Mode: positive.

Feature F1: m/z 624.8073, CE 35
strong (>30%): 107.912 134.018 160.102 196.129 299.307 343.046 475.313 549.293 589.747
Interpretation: Unknown. RT 8.0 min.

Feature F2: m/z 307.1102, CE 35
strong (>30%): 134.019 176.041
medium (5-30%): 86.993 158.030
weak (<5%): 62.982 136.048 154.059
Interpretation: Not annotated. RT 8.0 min.

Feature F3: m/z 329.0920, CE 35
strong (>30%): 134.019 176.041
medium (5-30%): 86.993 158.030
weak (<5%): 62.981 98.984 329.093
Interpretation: Unassigned. RT 8.0 min.

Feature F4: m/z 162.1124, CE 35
strong (>30%): 43.018 [C2H3O+] 44.021 60.081 [C3H10N+] 61.084 85.028 [C4H5O2+] 86.032 103.039 [C4H7O3+] 103.094 104.042
medium (5-30%): 44.049 [C2H6N+] 57.033 [C3H5O+] 58.037 58.065 [C3H8N+] 59.068 59.073 102.091 [C5H12NO+]
weak (<5%): 41.038 45.033 45.053 45.057 80.948 105.033
Interpretation: Ion formula C7H16NO3+; adduct and structure open. Likely class: Organonitrogen compounds. Confidence 1.00. RT 7.9 min.

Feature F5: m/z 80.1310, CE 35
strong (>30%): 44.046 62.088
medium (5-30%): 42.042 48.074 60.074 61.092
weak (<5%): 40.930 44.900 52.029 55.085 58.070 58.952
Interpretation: No confident match or formula. RT 8.0 min.

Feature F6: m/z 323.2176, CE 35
strong (>30%): 162.112 [C7H16NO3+] 163.115
medium (5-30%): 60.081 [C3H10N+] 103.039 [C4H7O3+] 134.018
weak (<5%): 50.981 71.976 80.975 146.818 156.133 213.271 290.971 298.758 298.852 298.872
Interpretation: Ion formula C14H31N2O6+; adduct and structure open. Confidence 1.00. RT 8.0 min.

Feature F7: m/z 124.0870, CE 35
strong (>30%): 42.034 [C2H4N+] 83.060 [C4H7N2+] 124.086 [C6H10N3+ precursor]
medium (5-30%): 66.034 [C4H4N+] 107.060 [C6H7N2+]
weak (<5%): 50.981
Interpretation: Ion formula C6H10N3+; adduct and structure open. Confidence 0.98. RT 7.9 min.

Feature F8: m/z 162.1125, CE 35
strong (>30%): 43.018 [C2H3O+] 60.081 [C3H10N+] 105.043
medium (5-30%): 84.121 142.054
Interpretation: Ion formula C7H16NO3+; adduct and structure open. Confidence 1.00. RT 8.0 min.

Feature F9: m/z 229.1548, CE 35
strong (>30%): 70.065 [C4H8N+] 142.086 [C7H12NO2+] 229.155 [C11H21N2O3+ precursor]
medium (5-30%): 58.065 [C3H8N+] 60.081 [C3H10N+] 96.080 [C6H10N+] 114.055 [C5H8NO2+]
weak (<5%): 59.073 68.049 114.091 124.075 [C7H10NO+]
Interpretation: Ion formula C11H21N2O3+; adduct and structure open. Likely class: Carboxylic acids and derivatives. Confidence 0.99. RT 8.0 min.
Structure candidates for C11H20N2O3 [M]+, most likely first: Tmap, CC(C(=O)N1CCCC1C(=O)[O-])[N+](C)(C)C (30%); none of these (70%)

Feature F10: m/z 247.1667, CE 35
strong (>30%): 124.087 [C6H10N3+]
medium (5-30%): 82.945
weak (<5%): 44.049 66.034 83.060 90.055 104.992 107.060 [C6H7N2+] 148.087 [C8H10N3+]
Interpretation: Ion formula C12H19N6+; adduct and structure open. Confidence 0.99. RT 7.9 min.

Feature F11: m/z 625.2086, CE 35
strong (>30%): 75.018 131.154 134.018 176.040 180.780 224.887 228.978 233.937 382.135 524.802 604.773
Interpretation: Not annotated. RT 8.0 min.

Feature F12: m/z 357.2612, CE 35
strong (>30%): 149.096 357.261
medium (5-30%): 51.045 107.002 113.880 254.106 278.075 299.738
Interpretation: Unassigned. RT 7.9 min.

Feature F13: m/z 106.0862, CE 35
strong (>30%): 42.034 [C2H4N+] 44.049 [C2H6N+] 45.033 [C2H5O+] 70.065 [C4H8N+] 88.075 [C4H10NO+] 106.086 [C4H12NO2+ precursor]
weak (<5%): 56.917
Interpretation: C4H11NO2, seen as [M+H]+. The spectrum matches Diethanolamine, OCCNCCO (MSI level 2). Compound class: Organic nitrogen compounds / Organonitrogen compounds. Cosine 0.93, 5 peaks. RT 7.9 min.

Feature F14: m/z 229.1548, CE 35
strong (>30%): 70.065 [C4H8N+] 142.086 [C7H12NO2+]
medium (5-30%): 58.065 [C3H8N+] 60.081 [C3H10N+] 96.080 [C6H10N+] 104.992 114.055 [C5H8NO2+] 229.154 [C11H21N2O3+ precursor]
weak (<5%): 59.073 62.982 68.049 95.085 98.060 103.013 105.996 114.091 116.070 124.075 147.002
Interpretation: Ion formula C11H21N2O3+; adduct and structure open. Likely class: Carboxylic acids and derivatives. Confidence 0.99. RT 7.9 min.
Structure candidates for C11H20N2O3 [M]+, most likely first: Tmap, CC(C(=O)N1CCCC1C(=O)[O-])[N+](C)(C)C (30%); none of these (70%)

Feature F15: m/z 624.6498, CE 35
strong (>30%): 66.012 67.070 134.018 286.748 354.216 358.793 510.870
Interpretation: Not annotated. RT 8.0 min.

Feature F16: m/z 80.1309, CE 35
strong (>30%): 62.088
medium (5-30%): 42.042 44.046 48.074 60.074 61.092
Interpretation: No confident match or formula. RT 7.9 min.

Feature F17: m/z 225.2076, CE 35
strong (>30%): 70.065 [C4H8N+] 96.080 [C6H10N+]
medium (5-30%): 44.049 [C2H6N+] 82.065 [C5H8N+] 208.180 [C12H22N3+]
weak (<5%): 55.018 69.070 79.054 94.065 98.096 113.107 122.096 125.021 139.123 [C8H15N2+] 225.207 [C12H25N4+ precursor]
Interpretation: Ion C12H25N4+, likely [M+H]+ of C12H24N4; structure open. Confidence 0.91. RT 8.0 min.
Structure candidates for C12H24N4 [M+H]+, most likely first: CC1CC2NC(C)NC3NC(C)CC(N1)C23 (16%); 5,12-dimethyl-1,4,8,11-tetrazacyclotetradeca-4,11-diene, CC1=NCCNCCC(C)=NCCNCC1 (8%); CC1CC2NC(C)CC3NC(C)CC(N1)N32 (7%); none of these (69%)

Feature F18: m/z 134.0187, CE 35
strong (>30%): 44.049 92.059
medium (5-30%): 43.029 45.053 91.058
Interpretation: No annotation. RT 8.0 min.

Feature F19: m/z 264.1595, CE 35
strong (>30%): 88.075 [C4H10NO+] 149.096 [C10H13O+]
medium (5-30%): 70.065 [C4H8N+] 109.064 [C7H9O+] 121.064 [C8H9O+] 128.107 [C7H14NO+] 264.159 [C15H22NO3+ precursor]
weak (<5%): 177.090
Interpretation: Ion formula C15H22NO3+; adduct and structure open. Likely class: Organooxygen compounds. Confidence 1.00. RT 7.9 min.

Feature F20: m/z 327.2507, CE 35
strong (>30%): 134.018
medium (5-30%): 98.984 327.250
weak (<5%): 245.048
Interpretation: Not annotated. RT 7.9 min.

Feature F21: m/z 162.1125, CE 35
strong (>30%): 43.018 [C2H3O+] 60.081 [C3H10N+] 85.028 [C4H5O2+] 102.091 [C5H12NO+] 103.039 [C4H7O3+] 162.112 [C7H16NO3+ precursor]
medium (5-30%): 44.049 [C2H6N+] 57.033 [C3H5O+] 58.065 [C3H8N+] 59.073
weak (<5%): 41.038
Interpretation: Ion formula C7H16NO3+; adduct and structure open. Likely class: Organonitrogen compounds. Confidence 1.00. RT 7.9 min.

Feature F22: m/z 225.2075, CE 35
strong (>30%): 70.065 [C4H8N+] 96.080 [C6H10N+]
medium (5-30%): 44.049 [C2H6N+] 82.065 [C5H8N+] 125.020 184.094 208.181 [C12H22N3+]
weak (<5%): 55.018 58.065 79.054 81.070 94.065 113.107 125.071 139.123 176.880 196.820 225.207 [C12H25N4+ precursor]
Interpretation: Ion C12H25N4+, likely [M+H]+ of C12H24N4; structure open. Confidence 0.90. RT 7.9 min.
Structure candidates for C12H24N4 [M+H]+, most likely first: CC1CC2NC(C)NC3NC(C)CC(N1)C23 (16%); 5,12-dimethyl-1,4,8,11-tetrazacyclotetradeca-4,11-diene, CC1=NCCNCCC(C)=NCCNCC1 (8%); CC1CC2NC(C)CC3NC(C)CC(N1)N32 (7%); none of these (69%)

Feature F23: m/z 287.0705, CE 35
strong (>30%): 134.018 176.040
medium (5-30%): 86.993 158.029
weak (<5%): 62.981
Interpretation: Not annotated. RT 8.0 min.

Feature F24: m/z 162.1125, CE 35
strong (>30%): 43.018 [C2H3O+] 60.080 [C3H10N+] 105.043
medium (5-30%): 44.021 45.022 50.978 51.042 52.979 57.033 [C3H5O+] 61.084 85.028 [C4H5O2+] 86.031 87.032 87.035 102.091 [C5H12NO+] 103.094 105.847 152.887 155.153
Interpretation: Ion formula C7H16NO3+; adduct and structure open. Likely class: Organonitrogen compounds. Confidence 1.00. RT 7.9 min.

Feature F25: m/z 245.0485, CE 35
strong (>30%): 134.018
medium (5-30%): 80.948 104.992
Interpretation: No confident match or formula. RT 8.0 min.

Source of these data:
Organism: Homo sapiens
MS platform: Thermo Orbitrap Fusion Lumos Tribrid
Study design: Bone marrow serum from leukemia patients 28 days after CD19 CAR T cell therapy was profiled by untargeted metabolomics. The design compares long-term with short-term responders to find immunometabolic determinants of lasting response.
Material: bone marrow serum
Time: day 28 after CAR T infusion
Clinical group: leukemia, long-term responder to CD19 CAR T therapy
Method: HILIC positive
Treatment: CD19 CAR T cell therapy
Study: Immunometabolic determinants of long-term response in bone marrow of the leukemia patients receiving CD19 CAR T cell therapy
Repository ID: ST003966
